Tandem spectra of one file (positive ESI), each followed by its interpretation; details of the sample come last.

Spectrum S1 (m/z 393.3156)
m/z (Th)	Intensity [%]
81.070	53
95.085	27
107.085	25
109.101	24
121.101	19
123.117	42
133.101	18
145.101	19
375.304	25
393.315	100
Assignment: Level 4: C28H41O+. RT = 5.0 min.
Peaks: 393.315: C28H41O+ precursor; 375.304: C28H39+ loss of H2O; 145.101: C11H13+; 133.101: C10H13+; 123.117: C9H15+; 121.101: C9H13+; 109.101: C8H13+; 107.085: C8H11+; 95.085: C7H11+; 81.070: C6H9+

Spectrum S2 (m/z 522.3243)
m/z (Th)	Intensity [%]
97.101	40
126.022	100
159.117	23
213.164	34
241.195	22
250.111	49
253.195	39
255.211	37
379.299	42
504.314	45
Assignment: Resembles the [M+H-2H2O]+ spectrum of Taurocholic acid (CC(CCC(O)=NCCS(=O)(=O)O)C1CCC2C3C(O)CC4CC(O)CCC4(C)C3CC(O)C12C, m/z 480.2778); the precursor differs by +C3H6. 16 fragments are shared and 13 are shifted. That gives C29H48NO5S+. The scaffold is a hypothesis. RT = 4.7 min.
Peaks: 504.314: C29H46NO4S+ loss of H2O; 379.299: C27H39O+ loss of C2H9NO4S; 255.211: C19H27+; 253.195: C19H25+; 250.111: C10H20NO4S+; 241.195: C18H25+; 213.164: C16H21+; 159.117: C12H15+; 126.022: C2H8NO3S+

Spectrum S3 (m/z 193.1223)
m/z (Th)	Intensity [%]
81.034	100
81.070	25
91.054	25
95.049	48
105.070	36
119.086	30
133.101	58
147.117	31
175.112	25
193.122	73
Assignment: Composition C12H17O2+; not identified further. RT = 4.7 min.
Peaks: 193.122: C12H17O2+ precursor; 175.112: C12H15O+ loss of H2O; 147.117: C11H15+ loss of CH2O2; 133.101: C10H13+ loss of C2H4O2; 119.086: C9H11+ loss of C3H6O2; 105.070: C8H9+ loss of C4H8O2; 95.049: C6H7O+ loss of C6H10O; 91.054: C7H7+ loss of C5H10O2; 81.070: C6H9+ loss of C6H8O2; 81.034: C5H5O+ loss of C7H12O

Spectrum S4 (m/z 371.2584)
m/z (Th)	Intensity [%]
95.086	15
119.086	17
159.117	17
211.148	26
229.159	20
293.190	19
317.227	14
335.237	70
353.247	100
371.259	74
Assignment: Composition C24H35O3+; not identified further. Class: Steroids and steroid derivatives. RT = 4.8 min.
Peaks: 371.259: C24H35O3+ precursor; 353.247: C24H33O2+ loss of H2O; 335.237: C24H31O+ loss of 2 H2O; 317.227: C24H29+ loss of 3 H2O; 293.190: C21H25O+ loss of C3H10O2; 229.159: C16H21O+ loss of C8H14O2; 211.148: C16H19+ loss of C8H16O3; 159.117: C12H15+; 119.086: C9H11+; 95.086: C7H11+

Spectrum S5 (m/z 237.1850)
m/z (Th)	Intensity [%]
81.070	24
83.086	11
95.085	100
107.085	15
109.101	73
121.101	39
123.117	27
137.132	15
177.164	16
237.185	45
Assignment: Composition C15H25O2+; not identified further. RT = 4.7 min.
Peaks: 237.185: C15H25O2+ precursor; 177.164: C13H21+ loss of C2H4O2; 137.132: C10H17+ loss of C5H8O2; 123.117: C9H15+ loss of C6H10O2; 121.101: C9H13+ loss of C6H12O2; 109.101: C8H13+ loss of C7H12O2; 107.085: C8H11+ loss of C7H14O2; 95.085: C7H11+ loss of C8H14O2; 83.086: C6H11+ loss of C9H14O2; 81.070: C6H9+ loss of C9H16O2

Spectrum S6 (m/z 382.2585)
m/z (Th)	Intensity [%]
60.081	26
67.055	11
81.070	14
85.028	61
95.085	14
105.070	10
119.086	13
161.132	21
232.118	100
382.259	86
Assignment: Lipid: CAR 14:3;O (C21H35NO5, [M+H]+). RT = 4.8 min.
Peaks: 382.259: C21H36NO5+ precursor; 232.118: C10H18NO5+ loss of C11H18; 161.132: C12H17+; 119.086: C9H11+; 105.070: C8H9+; 95.085: C7H11+; 85.028: C4H5O2+; 81.070: C6H9+; 67.055: C5H7+; 60.081: C3H10N+

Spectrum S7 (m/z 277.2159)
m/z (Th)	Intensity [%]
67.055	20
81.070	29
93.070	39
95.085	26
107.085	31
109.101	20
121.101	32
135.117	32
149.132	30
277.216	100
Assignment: Composition C18H29O2+; not identified further. RT = 5.0 min.
Peaks: 277.216: C18H29O2+ precursor; 149.132: C11H17+ loss of C7H12O2; 135.117: C10H15+ loss of C8H14O2; 121.101: C9H13+ loss of C9H16O2; 109.101: C8H13+ loss of C10H16O2; 107.085: C8H11+ loss of C10H18O2; 95.085: C7H11+ loss of C11H18O2; 93.070: C7H9+ loss of C11H20O2; 81.070: C6H9+ loss of C12H20O2; 67.055: C5H7+

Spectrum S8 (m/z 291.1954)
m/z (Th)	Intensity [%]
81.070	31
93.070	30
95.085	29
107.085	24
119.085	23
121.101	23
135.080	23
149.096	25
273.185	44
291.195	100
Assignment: Composition C18H27O3+; not identified further. RT = 4.8 min.
Peaks: 291.195: C18H27O3+ precursor; 273.185: C18H25O2+ loss of H2O; 149.096: C10H13O+ loss of C8H14O2; 135.080: C9H11O+ loss of C9H16O2; 121.101: C9H13+ loss of C9H14O3; 119.085: C9H11+ loss of C9H16O3; 107.085: C8H11+ loss of C10H16O3; 95.085: C7H11+ loss of C11H16O3; 93.070: C7H9+ loss of C11H18O3; 81.070: C6H9+

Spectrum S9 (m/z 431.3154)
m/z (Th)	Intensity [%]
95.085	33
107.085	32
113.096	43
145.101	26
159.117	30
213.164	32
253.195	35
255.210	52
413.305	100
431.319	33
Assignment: Composition C27H43O4+; not identified further. Class: Steroids and steroid derivatives. RT = 5.0 min.
Peaks: 431.319: C27H43O4+ precursor; 413.305: C27H41O3+ loss of H2O; 255.210: C19H27+ loss of C8H16O4; 253.195: C19H25+ loss of C8H18O4; 213.164: C16H21+; 159.117: C12H15+; 145.101: C11H13+; 113.096: C7H13O+; 107.085: C8H11+; 95.085: C7H11+

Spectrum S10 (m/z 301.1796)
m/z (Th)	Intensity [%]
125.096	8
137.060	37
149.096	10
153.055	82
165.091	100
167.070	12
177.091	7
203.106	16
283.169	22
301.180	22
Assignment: Composition C19H25O3+; not identified further. RT = 4.9 min.
Peaks: 301.180: C19H25O3+ precursor; 283.169: C19H23O2+ loss of H2O; 203.106: C13H15O2+ loss of C6H10O; 177.091: C11H13O2+ loss of C8H12O; 167.070: C9H11O3+ loss of C10H14; 165.091: C10H13O2+ loss of C9H12O; 153.055: C8H9O3+ loss of C11H16; 149.096: C10H13O+ loss of C9H12O2; 137.060: C8H9O2+ loss of C11H16O; 125.096: C8H13O+ loss of C11H12O2

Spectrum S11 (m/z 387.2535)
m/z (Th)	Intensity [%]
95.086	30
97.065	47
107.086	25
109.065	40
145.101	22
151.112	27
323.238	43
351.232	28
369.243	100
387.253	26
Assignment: Ion C24H35O4+, likely [M+H]+ of C24H34O4; structure open. Class: Steroids and steroid derivatives. RT = 5.1 min.
Possible structures for C24H34O4 [M+H]+ (probability): 3,12-Dioxochol-4-en-24-oic Acid, CC(CCC(=O)O)C1CCC2C3CCC4=CC(=O)CCC4(C)C3CC(=O)C12C (41%); something else (59%)
Peaks: 387.253: C24H35O4+ precursor; 369.243: C24H33O3+ loss of H2O; 351.232: C24H31O2+ loss of 2 H2O; 323.238: C23H31O+ loss of CH2O2 + H2O; 151.112: C10H15O+; 145.101: C11H13+; 109.065: C7H9O+; 107.086: C8H11+; 97.065: C6H9O+; 95.086: C7H11+

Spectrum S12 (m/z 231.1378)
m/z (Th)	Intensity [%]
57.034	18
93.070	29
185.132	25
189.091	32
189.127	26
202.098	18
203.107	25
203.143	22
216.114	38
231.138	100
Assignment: Composition C15H19O2+; not identified further. RT = 5.1 min.
Peaks: 231.138: C15H19O2+ precursor; 216.114: C14H16O2+•; 203.143: C14H19O+ loss of CO; 203.107: C13H15O2+ loss of C2H4; 202.098: C13H14O2+•; 189.127: C13H17O+ loss of C2H2O; 189.091: C12H13O2+ loss of C3H6; 185.132: C14H17+ loss of CH2O2; 93.070: C7H9+ loss of C8H10O2; 57.034: C3H5O+ loss of C12H14O

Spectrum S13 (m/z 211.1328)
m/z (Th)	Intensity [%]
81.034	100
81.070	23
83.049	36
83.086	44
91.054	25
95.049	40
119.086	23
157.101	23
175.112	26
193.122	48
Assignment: Composition C12H19O3+; not identified further. RT = 4.7 min.
Peaks: 193.122: C12H17O2+ loss of H2O; 175.112: C12H15O+ loss of 2 H2O; 157.101: C12H13+ loss of 3 H2O; 119.086: C9H11+ loss of C3H8O3; 95.049: C6H7O+ loss of C6H12O2; 91.054: C7H7+ loss of C5H12O3; 83.086: C6H11+ loss of C6H8O3; 83.049: C5H7O+ loss of C7H12O2; 81.070: C6H9+ loss of C6H10O3; 81.034: C5H5O+ loss of C7H14O2

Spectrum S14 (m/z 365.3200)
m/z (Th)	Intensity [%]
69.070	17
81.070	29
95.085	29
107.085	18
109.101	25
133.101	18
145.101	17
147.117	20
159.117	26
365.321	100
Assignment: Composition C27H41+; not identified further. Class: Steroids and steroid derivatives. RT = 5.0 min.
Peaks: 365.321: C27H41+ precursor; 159.117: C12H15+; 147.117: C11H15+; 145.101: C11H13+; 133.101: C10H13+; 109.101: C8H13+; 107.085: C8H11+; 95.085: C7H11+; 81.070: C6H9+; 69.070: C5H9+

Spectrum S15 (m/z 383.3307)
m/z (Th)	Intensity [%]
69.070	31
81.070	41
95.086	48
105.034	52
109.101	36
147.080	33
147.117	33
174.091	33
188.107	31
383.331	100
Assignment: Composition C27H43O+; not identified further. Class: Steroids and steroid derivatives. RT = 4.8 min.
Peaks: 383.331: C27H43O+ precursor; 147.117: C11H15+; 147.080: C10H11O+; 109.101: C8H13+; 105.034: C7H5O+; 95.086: C7H11+; 81.070: C6H9+; 69.070: C5H9+

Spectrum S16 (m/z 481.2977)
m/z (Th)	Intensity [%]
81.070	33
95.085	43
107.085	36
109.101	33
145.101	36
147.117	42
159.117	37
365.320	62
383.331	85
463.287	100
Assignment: Composition C27H45O5S+; not identified further. Class: Steroids and steroid derivatives. RT = 5.1 min.
Peaks: 463.287: C27H43O4S+ loss of H2O; 383.331: C27H43O+ loss of H2O4S; 159.117: C12H15+; 147.117: C11H15+; 145.101: C11H13+; 109.101: C8H13+; 107.085: C8H11+; 95.085: C7H11+; 81.070: C6H9+

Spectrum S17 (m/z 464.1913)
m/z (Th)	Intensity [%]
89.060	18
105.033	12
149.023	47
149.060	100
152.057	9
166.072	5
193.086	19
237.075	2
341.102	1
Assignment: Ion C23H30NO9+, likely [M+NH4]+ of C23H26O9; structure open. Class: Benzene and substituted derivatives. RT = 4.9 min.
Possible structures for C23H26O9 [M+NH4]+ (probability): O=C(OCCOCCOC(=O)c1ccccc1C(=O)OCCOCCO)c1ccccc1 (in silico) (23%); something else (77%)
Peaks: 193.086: C11H13O3+; 149.060: C9H9O2+; 149.023: C8H5O3+; 105.033: C7H5O+; 89.060: C4H9O2+

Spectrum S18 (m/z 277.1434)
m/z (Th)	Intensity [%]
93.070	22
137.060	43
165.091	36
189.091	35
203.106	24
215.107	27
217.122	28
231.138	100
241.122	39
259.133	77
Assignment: Composition C16H21O4+; not identified further. RT = 5.0 min.
Possible structures (probability): CC1=C(C)C(=O)C(CCC2(C)CCC(=O)O2)=C(C)C1=O as [M+H]+ (11%); CC(=CCC1=C(C)C(=O)C(C)=C(C)C1=O)CCC(=O)O as [M+H]+ (7%); Tocopheronic acid, CC1=C(C)C(=O)C(CCC(C)(O)CCC(=O)O)=C(C)C1=O as [M+H-H2O]+ (6%); something else (76%)
Peaks: 259.133: C16H19O3+ loss of H2O; 241.122: C16H17O2+ loss of 2 H2O; 231.138: C15H19O2+ loss of CH2O2; 217.122: C14H17O2+ loss of C2H4O2; 215.107: C14H15O2+ loss of C2H6O2; 203.106: C13H15O2+ loss of C3H6O2; 189.091: C12H13O2+ loss of C4H8O2; 165.091: C10H13O2+ loss of C6H8O2; 137.060: C8H9O2+ loss of C8H12O2; 93.070: C7H9+ loss of C9H12O4

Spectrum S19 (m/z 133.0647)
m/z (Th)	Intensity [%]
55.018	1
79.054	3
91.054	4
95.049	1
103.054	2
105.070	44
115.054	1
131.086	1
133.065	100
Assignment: Composition C9H9O+; not identified further. RT = 4.7 min.
Peaks: 133.065: C9H9O+ precursor; 105.070: C8H9+ loss of CO; 103.054: C8H7+ loss of CH2O; 91.054: C7H7+ loss of C2H2O; 79.054: C6H7+ loss of C3H2O

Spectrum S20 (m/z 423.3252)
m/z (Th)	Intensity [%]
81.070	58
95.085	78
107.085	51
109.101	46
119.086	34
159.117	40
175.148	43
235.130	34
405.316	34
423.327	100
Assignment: Composition C29H43O2+; not identified further. RT = 4.7 min.
Peaks: 423.327: C29H43O2+ precursor; 405.316: C29H41O+ loss of H2O; 175.148: C13H19+; 159.117: C12H15+; 119.086: C9H11+; 109.101: C8H13+; 107.085: C8H11+; 95.085: C7H11+; 81.070: C6H9+

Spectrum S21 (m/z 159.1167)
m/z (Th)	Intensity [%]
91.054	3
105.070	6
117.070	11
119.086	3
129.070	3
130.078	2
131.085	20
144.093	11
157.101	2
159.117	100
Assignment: Composition C12H15+; not identified further. RT = 5.0 min.
Peaks: 159.117: C12H15+ precursor; 144.093: C11H12+•; 131.085: C10H11+ loss of C2H4; 130.078: C10H10+•; 129.070: C10H9+ loss of C2H6; 119.086: C9H11+ loss of C3H4; 117.070: C9H9+ loss of C3H6; 105.070: C8H9+ loss of C4H6; 91.054: C7H7+ loss of C5H8

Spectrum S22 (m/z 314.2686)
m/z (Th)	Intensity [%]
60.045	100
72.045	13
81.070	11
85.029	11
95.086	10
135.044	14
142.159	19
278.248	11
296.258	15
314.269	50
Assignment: Composition C18H36NO3+; not identified further. RT = 4.7 min.
Peaks: 314.269: C18H36NO3+ precursor; 296.258: C18H34NO2+ loss of H2O; 278.248: C18H32NO+ loss of 2 H2O; 142.159: C9H20N+ loss of C9H16O3; 95.086: C7H11+; 85.029: C4H5O2+; 81.070: C6H9+; 72.045: C3H6NO+; 60.045: C2H6NO+

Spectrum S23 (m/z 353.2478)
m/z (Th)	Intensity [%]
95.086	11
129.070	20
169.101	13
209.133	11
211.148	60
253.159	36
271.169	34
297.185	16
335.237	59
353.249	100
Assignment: Composition C24H33O2+; not identified further. Class: Steroids and steroid derivatives. RT = 4.8 min.
Peaks: 353.249: C24H33O2+ precursor; 335.237: C24H31O+ loss of H2O; 297.185: C20H25O2+ loss of C4H8; 271.169: C18H23O2+ loss of C6H10; 253.159: C18H21O+ loss of C6H12O; 211.148: C16H19+ loss of C8H14O2; 209.133: C16H17+ loss of C8H16O2; 169.101: C13H13+ loss of C11H20O2; 129.070: C10H9+; 95.086: C7H11+

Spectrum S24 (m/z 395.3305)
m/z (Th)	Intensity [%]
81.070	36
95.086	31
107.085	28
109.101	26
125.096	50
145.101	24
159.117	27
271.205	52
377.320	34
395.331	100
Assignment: Composition C28H43O+; not identified further. Class: Steroids and steroid derivatives. RT = 4.9 min.
Peaks: 395.331: C28H43O+ precursor; 377.320: C28H41+ loss of H2O; 271.205: C19H27O+ loss of C9H16; 159.117: C12H15+; 145.101: C11H13+; 125.096: C8H13O+; 109.101: C8H13+; 107.085: C8H11+; 95.086: C7H11+; 81.070: C6H9+

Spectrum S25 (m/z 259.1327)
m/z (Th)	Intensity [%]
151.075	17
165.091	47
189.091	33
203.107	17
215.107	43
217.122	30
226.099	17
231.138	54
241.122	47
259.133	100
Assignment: Composition C16H19O3+; not identified further. RT = 5.1 min.
Peaks: 259.133: C16H19O3+ precursor; 241.122: C16H17O2+ loss of H2O; 231.138: C15H19O2+ loss of CO; 226.099: C15H14O2+•; 217.122: C14H17O2+ loss of C2H2O; 215.107: C14H15O2+ loss of C2H4O; 203.107: C13H15O2+ loss of C3H4O; 189.091: C12H13O2+ loss of C4H6O; 165.091: C10H13O2+ loss of C6H6O; 151.075: C9H11O2+ loss of C7H8O

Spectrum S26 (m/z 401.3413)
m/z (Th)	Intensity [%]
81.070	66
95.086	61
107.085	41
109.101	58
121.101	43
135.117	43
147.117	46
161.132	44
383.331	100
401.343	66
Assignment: Composition C27H45O2+; not identified further. Class: Steroids and steroid derivatives. RT = 5.1 min.
Peaks: 401.343: C27H45O2+ precursor; 383.331: C27H43O+ loss of H2O; 161.132: C12H17+; 147.117: C11H15+; 135.117: C10H15+; 121.101: C9H13+; 109.101: C8H13+; 107.085: C8H11+; 95.086: C7H11+; 81.070: C6H9+

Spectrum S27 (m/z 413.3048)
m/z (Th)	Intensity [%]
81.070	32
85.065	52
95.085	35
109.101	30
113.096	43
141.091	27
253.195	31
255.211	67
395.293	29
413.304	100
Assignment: Formula only (level 4): ion C27H41O3+; adduct uncertain. RT = 5.1 min.
Peaks: 413.304: C27H41O3+ precursor; 395.293: C27H39O2+ loss of H2O; 255.211: C19H27+ loss of C8H14O3; 253.195: C19H25+ loss of C8H16O3; 141.091: C8H13O2+; 113.096: C7H13O+; 109.101: C8H13+; 95.085: C7H11+; 85.065: C5H9O+; 81.070: C6H9+

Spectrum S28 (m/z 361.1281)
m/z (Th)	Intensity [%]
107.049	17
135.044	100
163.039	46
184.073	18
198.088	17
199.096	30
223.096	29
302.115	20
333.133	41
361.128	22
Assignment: Ion C19H21O7+, likely [M+H]+ of C19H20O7; structure open. RT = 4.8 min.
Possible structures for C19H20O7 [M+H]+ (probability): COc1cc(C2COc3cc(O)ccc3C2=O)c(OC)c(OC)c1OC (in silico) (14%); COc1cc(OC)c(C2COc3cc(O)ccc3C2=O)c(OC)c1OC (in silico) (8%); something else (78%)
Peaks: 361.128: C19H21O7+ precursor; 333.133: C18H21O6+ loss of CO; 302.115: C17H18O5+•; 223.096: C12H15O4+ loss of C7H6O3; 199.096: C10H15O4+ loss of C9H6O3; 198.088: C10H14O4+•; 184.073: C9H12O4+•; 163.039: C9H7O3+ loss of C10H14O4; 135.044: C8H7O2+; 107.049: C7H7O+

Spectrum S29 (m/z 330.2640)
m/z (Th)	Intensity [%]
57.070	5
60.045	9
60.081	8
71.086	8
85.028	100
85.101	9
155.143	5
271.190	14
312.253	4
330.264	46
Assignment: [M+H]+ of CAR 11:0, C18H35NO4 (rule-based lipid annotation). RT = 4.9 min.
Peaks: 330.264: C18H36NO4+ precursor; 271.190: C15H27O4+ loss of C3H9N; 155.143: C10H19O+ loss of C8H17NO3; 85.101: C6H13+; 85.028: C4H5O2+; 71.086: C5H11+; 60.081: C3H10N+; 60.045: C2H6NO+; 57.070: C4H9+

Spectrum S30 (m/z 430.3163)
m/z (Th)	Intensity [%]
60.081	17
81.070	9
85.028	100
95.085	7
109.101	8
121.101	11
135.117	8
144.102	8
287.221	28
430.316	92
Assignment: acylcarnitine; CAR 16:1;O2; C23H43NO6; [M+H]+. RT = 5.1 min.
Peaks: 430.316: C23H44NO6+ precursor; 287.221: C16H31O4+ loss of C7H13NO2; 144.102: C7H14NO2+; 135.117: C10H15+; 121.101: C9H13+; 109.101: C8H13+; 95.085: C7H11+; 85.028: C4H5O2+; 81.070: C6H9+; 60.081: C3H10N+

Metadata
Source given for the study: environmental samples
MS platform: Q Exactive
Preparation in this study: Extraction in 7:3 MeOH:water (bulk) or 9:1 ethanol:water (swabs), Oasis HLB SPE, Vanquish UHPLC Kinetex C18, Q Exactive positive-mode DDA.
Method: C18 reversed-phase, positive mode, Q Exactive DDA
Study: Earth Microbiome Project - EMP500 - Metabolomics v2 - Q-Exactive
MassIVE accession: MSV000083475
